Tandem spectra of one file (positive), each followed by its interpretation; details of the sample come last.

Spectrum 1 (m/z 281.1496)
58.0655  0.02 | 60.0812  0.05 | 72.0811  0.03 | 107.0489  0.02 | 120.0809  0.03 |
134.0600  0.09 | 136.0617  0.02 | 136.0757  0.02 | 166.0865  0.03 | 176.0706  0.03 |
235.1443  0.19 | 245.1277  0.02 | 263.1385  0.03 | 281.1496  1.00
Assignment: Tentative composition C14H21N2O4+. Likely class: Carboxylic acids and derivatives. Eluted at 0.9 min.
Peak assignments: 281.1496 = C14H21N2O4+ (precursor); 263.1385 = C14H19N2O3+; 245.1277 = C14H17N2O2+; 235.1443 = C13H19N2O2+; 176.0706 = C10H10NO2+; 166.0865 = C9H12NO2+; 136.0757 = C8H10NO+; 134.0600 = C8H8NO+; 120.0809 = C8H10N+; 107.0489 = C7H7O+; 72.0811 = C4H10N+; 60.0812 = C3H10N+; 58.0655 = C3H8N+
Ranked candidates for C14H21N2O4 [M]+: C[N+](C)(C)CC(=O)NC(Cc1ccc(O)cc1)C(=O)O (19%); other (81%)

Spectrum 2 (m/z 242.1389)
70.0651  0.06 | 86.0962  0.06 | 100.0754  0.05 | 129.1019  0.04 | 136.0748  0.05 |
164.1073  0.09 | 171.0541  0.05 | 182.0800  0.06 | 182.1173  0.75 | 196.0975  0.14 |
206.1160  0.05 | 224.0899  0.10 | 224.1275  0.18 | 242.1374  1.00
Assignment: Ion formula C12H20NO4+; adduct and structure open. Eluted at 0.9 min.
Peak assignments: 242.1374 = C12H20NO4+ (precursor); 224.1275 = C12H18NO3+; 196.0975 = C10H14NO3+; 182.1173 = C10H16NO2+; 164.1073 = C10H14NO+; 136.0748 = C8H10NO+; 100.0754 = C5H10NO+; 86.0962 = C5H12N+; 70.0651 = C4H8N+

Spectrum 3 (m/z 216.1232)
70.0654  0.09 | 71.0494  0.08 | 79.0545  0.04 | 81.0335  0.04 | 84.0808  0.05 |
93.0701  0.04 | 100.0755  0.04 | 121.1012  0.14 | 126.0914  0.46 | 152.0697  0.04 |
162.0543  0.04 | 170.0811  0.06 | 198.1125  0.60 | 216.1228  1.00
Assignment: Ion formula C10H18NO4+; adduct and structure open. Eluted at 0.9 min.
Peak assignments: 216.1228 = C10H18NO4+ (precursor); 198.1125 = C10H16NO3+; 170.0811 = C8H12NO3+; 152.0697 = C8H10NO2+; 126.0914 = C7H12NO+; 100.0755 = C5H10NO+; 93.0701 = C7H9+; 84.0808 = C5H10N+; 81.0335 = C5H5O+; 79.0545 = C6H7+; 71.0494 = C4H7O+; 70.0654 = C4H8N+

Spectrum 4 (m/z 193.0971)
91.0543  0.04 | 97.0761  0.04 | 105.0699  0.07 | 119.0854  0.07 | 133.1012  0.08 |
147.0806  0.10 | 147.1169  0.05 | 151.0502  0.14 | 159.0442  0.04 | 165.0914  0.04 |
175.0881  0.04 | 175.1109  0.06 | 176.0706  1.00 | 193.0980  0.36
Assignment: Ion formula C10H13N2O2+; adduct and structure open. Eluted at 1.0 min.
Peak assignments: 193.0980 = C10H13N2O2+ (precursor); 176.0706 = C10H10NO2+; 151.0502 = C7H7N2O2+; 119.0854 = C9H11+; 105.0699 = C8H9+; 91.0543 = C7H7+

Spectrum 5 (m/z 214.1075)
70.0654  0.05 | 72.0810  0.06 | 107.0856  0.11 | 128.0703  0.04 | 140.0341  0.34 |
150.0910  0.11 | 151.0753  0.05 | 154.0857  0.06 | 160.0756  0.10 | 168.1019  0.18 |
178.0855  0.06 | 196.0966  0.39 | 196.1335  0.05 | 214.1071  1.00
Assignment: C10H16NO4+; most likely C10H15NO4 as [M+H]+. No structure assigned. Eluted at 1.0 min.
Peak assignments: 214.1071 = C10H16NO4+ (precursor); 196.0966 = C10H14NO3+; 178.0855 = C10H12NO2+; 168.1019 = C9H14NO2+; 160.0756 = C10H10NO+; 154.0857 = C8H12NO2+; 151.0753 = C9H11O2+; 150.0910 = C9H12NO+; 140.0341 = C6H6NO3+; 128.0703 = C6H10NO2+; 107.0856 = C8H11+; 72.0810 = C4H10N+; 70.0654 = C4H8N+

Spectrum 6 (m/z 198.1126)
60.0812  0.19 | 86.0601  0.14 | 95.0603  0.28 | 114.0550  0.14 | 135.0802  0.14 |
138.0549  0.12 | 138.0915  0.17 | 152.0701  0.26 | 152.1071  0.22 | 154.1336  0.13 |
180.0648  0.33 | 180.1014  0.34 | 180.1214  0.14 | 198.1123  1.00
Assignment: Ion formula C10H16NO3+; adduct and structure open. Eluted at 1.0 min.
Peak assignments: 198.1123 = C10H16NO3+ (precursor); 180.1014 = C10H14NO2+; 152.1071 = C9H14NO+; 152.0701 = C8H10NO2+; 138.0915 = C8H12NO+; 138.0549 = C7H8NO2+; 135.0802 = C9H11O+; 114.0550 = C5H8NO2+; 86.0601 = C4H8NO+; 60.0812 = C3H10N+
Ranked candidates for C10H15NO3 [M+H]+: Ethylnorepinephrine, CCC(N)C(O)c1ccc(O)c(O)c1 (25%); 8-amino-3,5-dimethyl-8-oxoocta-4,6-dienoic acid, CC(C=CC(N)=O)=CC(C)CC(=O)O (3%); other (72%)

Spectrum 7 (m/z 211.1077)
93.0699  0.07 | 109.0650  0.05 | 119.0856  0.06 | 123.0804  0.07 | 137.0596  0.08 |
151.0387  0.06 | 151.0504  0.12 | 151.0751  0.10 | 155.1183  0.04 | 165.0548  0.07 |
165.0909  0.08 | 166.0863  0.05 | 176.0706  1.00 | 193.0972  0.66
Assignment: Ion formula C10H15N2O3+; adduct and structure open. Eluted at 1.0 min.
Peak assignments: 193.0972 = C10H13N2O2+; 176.0706 = C10H10NO2+; 166.0863 = C9H12NO2+; 165.0548 = C9H9O3+; 151.0751 = C9H11O2+; 151.0504 = C7H7N2O2+; 151.0387 = C8H7O3+; 137.0596 = C8H9O2+; 123.0804 = C8H11O+; 119.0856 = C9H11+; 109.0650 = C7H9O+; 93.0699 = C7H9+

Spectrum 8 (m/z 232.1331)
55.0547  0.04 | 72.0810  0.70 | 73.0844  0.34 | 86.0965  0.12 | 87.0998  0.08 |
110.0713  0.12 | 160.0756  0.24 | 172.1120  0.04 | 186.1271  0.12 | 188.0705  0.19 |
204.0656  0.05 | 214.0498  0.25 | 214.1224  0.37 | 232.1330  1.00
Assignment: Ion formula C14H18NO2+; adduct and structure open. Eluted at 1.0 min.
Peak assignments: 232.1330 = C14H18NO2+ (precursor); 214.1224 = C14H16NO+; 188.0705 = C11H10NO2+; 186.1271 = C13H16N+; 172.1120 = C12H14N+; 160.0756 = C10H10NO+; 86.0965 = C5H12N+; 72.0810 = C4H10N+; 55.0547 = C4H7+

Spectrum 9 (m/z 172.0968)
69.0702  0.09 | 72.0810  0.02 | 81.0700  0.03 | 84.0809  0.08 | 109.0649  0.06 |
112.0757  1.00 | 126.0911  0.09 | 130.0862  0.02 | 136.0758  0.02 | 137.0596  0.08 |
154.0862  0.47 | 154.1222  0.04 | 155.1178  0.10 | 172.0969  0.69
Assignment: C8H14NO3+; most likely C8H13NO3 as [M+H]+. No structure assigned. Eluted at 1.1 min.
Peak assignments: 172.0969 = C8H14NO3+ (precursor); 154.0862 = C8H12NO2+; 137.0596 = C8H9O2+; 126.0911 = C7H12NO+; 112.0757 = C6H10NO+; 109.0649 = C7H9O+; 84.0809 = C5H10N+; 69.0702 = C5H9+

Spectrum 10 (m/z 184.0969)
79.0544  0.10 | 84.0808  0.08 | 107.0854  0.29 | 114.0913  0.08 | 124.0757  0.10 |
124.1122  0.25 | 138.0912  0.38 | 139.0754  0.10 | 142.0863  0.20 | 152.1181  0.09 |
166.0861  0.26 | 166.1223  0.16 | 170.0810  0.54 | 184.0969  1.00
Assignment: Ion formula C9H14NO3+; adduct and structure open. Eluted at 1.1 min.
Peak assignments: 184.0969 = C9H14NO3+ (precursor); 170.0810 = C8H12NO3+; 166.0861 = C9H12NO2+; 142.0863 = C7H12NO2+; 139.0754 = C8H11O2+; 138.0912 = C8H12NO+; 124.0757 = C7H10NO+; 114.0913 = C6H12NO+; 107.0854 = C8H11+; 84.0808 = C5H10N+; 79.0544 = C6H7+

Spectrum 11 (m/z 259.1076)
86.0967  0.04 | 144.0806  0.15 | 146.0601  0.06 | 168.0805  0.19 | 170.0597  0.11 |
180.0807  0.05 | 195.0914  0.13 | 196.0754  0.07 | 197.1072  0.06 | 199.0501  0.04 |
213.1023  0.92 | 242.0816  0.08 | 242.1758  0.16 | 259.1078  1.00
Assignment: Ion formula C14H15N2O3+; adduct and structure open. Eluted at 1.1 min.
Peak assignments: 259.1078 = C14H15N2O3+ (precursor); 242.0816 = C14H12NO3+; 213.1023 = C13H13N2O+; 199.0501 = C11H7N2O2+; 197.1072 = C13H13N2+; 196.0754 = C13H10NO+; 195.0914 = C13H11N2+; 180.0807 = C13H10N+; 170.0597 = C11H8NO+; 168.0805 = C12H10N+; 146.0601 = C9H8NO+; 144.0806 = C10H10N+

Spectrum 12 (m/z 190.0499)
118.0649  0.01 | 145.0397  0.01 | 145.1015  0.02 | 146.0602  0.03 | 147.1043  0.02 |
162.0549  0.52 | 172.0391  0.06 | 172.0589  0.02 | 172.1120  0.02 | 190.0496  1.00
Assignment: Ion formula C10H8NO3+; adduct and structure open. Eluted at 1.2 min.
Peak assignments: 190.0496 = C10H8NO3+ (precursor); 172.0391 = C10H6NO2+; 162.0549 = C9H8NO2+; 146.0602 = C9H8NO+

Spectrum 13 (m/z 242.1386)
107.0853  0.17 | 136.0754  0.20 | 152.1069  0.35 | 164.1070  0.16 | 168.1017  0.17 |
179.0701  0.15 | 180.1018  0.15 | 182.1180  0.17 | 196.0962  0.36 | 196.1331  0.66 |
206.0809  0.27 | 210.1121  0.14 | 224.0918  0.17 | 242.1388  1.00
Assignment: C12H20NO4+; most likely C12H19NO4 as [M+H]+. No structure assigned. Eluted at 1.3 min.
Peak assignments: 242.1388 = C12H20NO4+ (precursor); 210.1121 = C11H16NO3+; 196.1331 = C11H18NO2+; 196.0962 = C10H14NO3+; 182.1180 = C10H16NO2+; 180.1018 = C10H14NO2+; 179.0701 = C10H11O3+; 168.1017 = C9H14NO2+; 164.1070 = C10H14NO+; 152.1069 = C9H14NO+; 136.0754 = C8H10NO+; 107.0853 = C8H11+

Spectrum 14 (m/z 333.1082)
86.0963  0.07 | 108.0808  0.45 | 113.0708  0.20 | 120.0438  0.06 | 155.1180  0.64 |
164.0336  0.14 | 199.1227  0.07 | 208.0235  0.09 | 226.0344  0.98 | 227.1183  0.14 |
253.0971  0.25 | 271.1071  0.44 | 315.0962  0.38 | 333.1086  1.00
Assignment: Formula C16H16N2O6 ([M+H]+), rings plus double bonds: 10. No structure assigned. Eluted at 1.4 min.
Peak assignments: 333.1086 = C16H17N2O6+ (precursor); 271.1071 = C15H15N2O3+; 253.0971 = C15H13N2O2+; 227.1183 = C14H15N2O+; 226.0344 = C9H8NO6+; 208.0235 = C9H6NO5+; 199.1227 = C13H15N2+; 164.0336 = C8H6NO3+; 120.0438 = C7H6NO+; 113.0708 = C5H9N2O+; 108.0808 = C7H10N+

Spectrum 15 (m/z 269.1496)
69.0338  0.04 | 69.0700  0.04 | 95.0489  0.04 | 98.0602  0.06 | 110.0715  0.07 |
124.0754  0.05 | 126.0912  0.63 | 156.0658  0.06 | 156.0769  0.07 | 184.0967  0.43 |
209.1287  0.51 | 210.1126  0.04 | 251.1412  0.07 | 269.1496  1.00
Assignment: C13H21N2O4+; most likely C13H20N2O4 as [M+H]+. No structure assigned. Eluted at 1.4 min.
Peak assignments: 269.1496 = C13H21N2O4+ (precursor); 210.1126 = C11H16NO3+; 209.1287 = C11H17N2O2+; 184.0967 = C9H14NO3+; 156.0658 = C7H10NO3+; 126.0912 = C7H12NO+; 124.0754 = C7H10NO+; 98.0602 = C5H8NO+; 95.0489 = C6H7O+; 69.0700 = C5H9+; 69.0338 = C4H5O+

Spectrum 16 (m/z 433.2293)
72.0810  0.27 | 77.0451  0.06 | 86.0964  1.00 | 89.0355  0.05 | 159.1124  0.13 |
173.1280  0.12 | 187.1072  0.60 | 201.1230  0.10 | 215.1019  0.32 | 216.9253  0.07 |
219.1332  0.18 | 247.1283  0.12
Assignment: C18H33N4O8+; most likely C18H32N4O8 as [M+H]+. No structure assigned. Likely class: Polypeptides. Eluted at 1.4 min.
Peak assignments: 247.1283 = C10H19N2O5+; 219.1332 = C9H19N2O4+; 215.1019 = C9H15N2O4+; 201.1230 = C9H17N2O3+; 187.1072 = C8H15N2O3+; 89.0355 = C2H5N2O2+; 86.0964 = C5H12N+; 72.0810 = C4H10N+
Ranked candidates for C18H32N4O8 [M+H]+: CCC(C)C(NC(=O)C(NC(=O)C(N)CC(=O)O)C(C)C)C(=O)NC(CO)C(=O)O (in silico) (6%); CC(C)CC(NC(=O)C(NC(=O)C(N)CC(=O)O)C(C)C)C(=O)NC(CO)C(=O)O (in silico) (4%); other (90%)

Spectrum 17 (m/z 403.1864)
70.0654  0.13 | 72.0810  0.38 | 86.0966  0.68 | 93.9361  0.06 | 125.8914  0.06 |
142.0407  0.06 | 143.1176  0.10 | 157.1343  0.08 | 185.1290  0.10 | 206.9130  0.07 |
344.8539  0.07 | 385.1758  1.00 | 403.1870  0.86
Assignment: C21H27N2O6+; most likely C21H26N2O6 as [M+H]+. No structure assigned. Eluted at 1.6 min.
Peak assignments: 403.1870 = C21H27N2O6+ (precursor); 385.1758 = C21H25N2O5+; 185.1290 = C9H17N2O2+; 157.1343 = C8H17N2O+; 143.1176 = C7H15N2O+; 86.0966 = C5H12N+; 72.0810 = C4H10N+; 70.0654 = C4H8N+

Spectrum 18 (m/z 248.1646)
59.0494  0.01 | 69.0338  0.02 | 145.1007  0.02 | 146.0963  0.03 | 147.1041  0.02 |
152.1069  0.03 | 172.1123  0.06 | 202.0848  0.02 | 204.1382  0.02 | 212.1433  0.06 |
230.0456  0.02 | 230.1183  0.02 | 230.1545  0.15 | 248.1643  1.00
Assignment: Ion formula C15H22NO2+; adduct and structure open. Eluted at 1.6 min.
Peak assignments: 248.1643 = C15H22NO2+ (precursor); 230.1545 = C15H20NO+; 212.1433 = C15H18N+; 204.1382 = C13H18NO+; 172.1123 = C12H14N+; 152.1069 = C9H14NO+; 147.1041 = C10H13N+•; 146.0963 = C10H12N+; 69.0338 = C4H5O+; 59.0494 = C3H7O+

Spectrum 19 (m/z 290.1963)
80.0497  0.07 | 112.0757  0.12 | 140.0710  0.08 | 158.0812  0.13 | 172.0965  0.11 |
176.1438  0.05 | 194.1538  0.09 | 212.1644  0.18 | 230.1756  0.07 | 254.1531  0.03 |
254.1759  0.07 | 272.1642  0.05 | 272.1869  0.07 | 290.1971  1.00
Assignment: C14H28NO5+; most likely C14H27NO5 as [M+H]+. No structure assigned. Eluted at 1.6 min.
Peak assignments: 290.1971 = C14H28NO5+ (precursor); 254.1759 = C14H24NO3+; 230.1756 = C12H24NO3+; 212.1644 = C12H22NO2+; 194.1538 = C12H20NO+; 176.1438 = C12H18N+; 172.0965 = C8H14NO3+; 158.0812 = C7H12NO3+; 140.0710 = C7H10NO2+; 112.0757 = C6H10NO+; 80.0497 = C5H6N+

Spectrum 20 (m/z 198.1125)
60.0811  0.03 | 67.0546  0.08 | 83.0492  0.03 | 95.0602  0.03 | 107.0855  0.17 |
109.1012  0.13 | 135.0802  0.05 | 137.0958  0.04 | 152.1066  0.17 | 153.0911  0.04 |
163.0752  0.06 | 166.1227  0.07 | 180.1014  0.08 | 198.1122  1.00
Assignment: Ion formula C10H16NO3+; adduct and structure open. Eluted at 1.6 min.
Peak assignments: 198.1122 = C10H16NO3+ (precursor); 180.1014 = C10H14NO2+; 163.0752 = C10H11O2+; 153.0911 = C9H13O2+; 152.1066 = C9H14NO+; 137.0958 = C9H13O+; 135.0802 = C9H11O+; 109.1012 = C8H13+; 107.0855 = C8H11+; 83.0492 = C5H7O+; 67.0546 = C5H7+; 60.0811 = C3H10N+

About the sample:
Source given for the study: environmental samples
MS platform: Q Exactive
Study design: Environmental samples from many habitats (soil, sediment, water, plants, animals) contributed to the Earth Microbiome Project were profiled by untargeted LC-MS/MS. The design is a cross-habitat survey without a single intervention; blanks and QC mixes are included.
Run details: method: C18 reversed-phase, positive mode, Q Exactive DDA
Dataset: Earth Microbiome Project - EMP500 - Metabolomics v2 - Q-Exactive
